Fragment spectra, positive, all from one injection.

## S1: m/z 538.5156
strong (>30%): 264.266 [C18H34N+]
medium (5-30%): 252.266 265.268 282.276
weak (<5%): 109.101 200.952 236.227 253.275 256.259 265.227 266.268 283.280 520.517 536.616
-> [M+H]+ of Cer 18:1;O2/16:0, C34H67NO3 (rule-based lipid annotation). RT 561 s.

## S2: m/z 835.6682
strong (>30%): 146.980 184.075 652.599 653.600 776.591 [C44H84NNaO6P+ (loss of C3H9N)] 777.602 835.663 [C47H93N2NaO6P+ (precursor)]
medium (5-30%): 151.110 [C8H16NaO+] 164.986 226.953 431.280 612.607 650.567 652.473 [C35H68NNaO6P+] 654.603 776.326 776.415 776.490 777.546 778.508 778.605
weak (<5%): 206.057
-> Ion formula C47H93N2NaO6P+; adduct and structure open. RT 451 s.

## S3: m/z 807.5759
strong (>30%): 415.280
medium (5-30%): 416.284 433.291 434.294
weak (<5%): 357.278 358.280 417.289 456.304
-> Ion formula C48H80NaO8+; adduct and structure open. Likely class: Steroids and steroid derivatives. RT 337 s.

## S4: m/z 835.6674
strong (>30%): 146.982 184.073 652.593 653.603 776.590 [C44H84NNaO6P+ (loss of C3H9N)] 777.598 [C43H83N2NaO6P+ (loss of C4H10)] 835.665 [C47H93N2NaO6P+ (precursor)]
medium (5-30%): 185.075 226.947 653.516 654.608 778.600
weak (<5%): 104.111 186.076 369.339 514.470 515.473 612.596 630.617 630.655 638.461 776.415
-> Lipid SM 42:2;O2 (C47H93N2O6P, [M+Na]+); chains and positions are not fixed. RT 484 s.

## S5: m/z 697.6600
strong (>30%): 360.323
medium (5-30%): 164.914 184.076 226.953 361.282 361.323 514.449
weak (<5%): 116.092 158.964 200.947 275.190 284.809 360.247 362.308 [C23H40NO2+] 506.786 560.264 626.244 638.424 638.477
-> Ion formula C44H86N2NaO2+; adduct and structure open. RT 496 s.

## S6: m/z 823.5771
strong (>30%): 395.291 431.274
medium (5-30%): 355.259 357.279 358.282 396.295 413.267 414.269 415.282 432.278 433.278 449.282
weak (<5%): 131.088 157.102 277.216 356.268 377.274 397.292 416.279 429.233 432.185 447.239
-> Unassigned. RT 339 s.

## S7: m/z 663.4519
strong (>30%): 439.198 495.264 [C30H40O4P+] 551.328 [C34H48O4P+]
medium (5-30%): 383.137 440.208 496.269 497.266 552.327 607.391 [C38H56O4P+ (loss of C4H8)] 608.387
weak (<5%): 158.962 200.959 226.950 327.075 [C18H16O4P+] 384.146 441.214 495.103 551.188 553.290 553.347 609.365 609.396
-> Neutral formula C42H63O4P ([M+H]+); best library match Tris(2,4-di-tert-butylphenyl)phosphate, SMILES CC(C)(C)c1ccc(OP(=O)(Oc2ccc(C(C)(C)C)cc2C(C)(C)C)Oc2ccc(C(C)(C)C)cc2C(C)(C)C)c(C(C)(C)C)c1. RT 587 s.

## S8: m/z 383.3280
strong (>30%): 159.118 [C12H15+] 213.165 [C16H21+] 227.181 [C17H23+] 281.227 [C21H29+] 365.318 [C27H41+ (loss of H2O)]
medium (5-30%): 109.102 [C8H13+] 130.050 145.102 [C11H13+] 161.134 [C12H17+] 171.117 [C13H15+] 173.134 [C13H17+] 185.130 187.149 [C14H19+] 199.148 [C15H19+] 201.162 [C15H21+] 215.181 [C16H23+] 229.196 [C17H25+] 239.181 [C18H23+] 253.194 [C19H25+] 254.202 255.208 366.321
-> Ion formula C27H43O+; adduct and structure open. RT 323 s.

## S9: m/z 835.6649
strong (>30%): 184.072 652.596 653.598 776.588 [C44H84NNaO6P+ (loss of C3H9N)] 777.593 [C43H83N2NaO6P+ (loss of C4H10)] 835.665 [C47H93N2NaO6P+ (precursor)]
medium (5-30%): 146.981 226.952 652.471 [C35H68NNaO6P+] 654.613 778.573
weak (<5%): 164.990 270.977 362.927 369.328 650.604 652.429 654.497 655.628 776.383 778.509 780.566
-> Lipid SM 42:2;O2 (C47H93N2O6P, [M+Na]+); chains and positions are not fixed. RT 515 s.

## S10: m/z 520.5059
strong (>30%): 264.266 [C18H34N+] 282.279 [C18H36NO+]
medium (5-30%): 158.961 184.883 216.915 226.953 252.271 [C17H34N+] 265.268 282.247 283.283 453.261 454.263
weak (<5%): 253.231 296.338 455.257
-> Level 3: Cer 18:1;O2/16:0 | C34H67NO3 | [M+H-H2O]+. RT 561 s.

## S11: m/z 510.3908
strong (>30%): 104.109 [C5H14NO+] 184.074
medium (5-30%): 105.115 124.997 185.079 507.332 508.328 510.385
weak (<5%): 104.056 105.091 111.050 155.012 171.081 184.014 185.051 242.936 264.282 327.304 391.214 413.246 449.240 453.259
-> C26H56NO6P, [M+H]+: LPC O-18:0 or an isomer (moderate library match). RT 393 s.

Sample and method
Source given for the study: animalia
Acquired on: maXis
Preparation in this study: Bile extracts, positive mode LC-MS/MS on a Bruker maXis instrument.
Method: positive mode LC-MS/MS, maXis
Material: bile
Project: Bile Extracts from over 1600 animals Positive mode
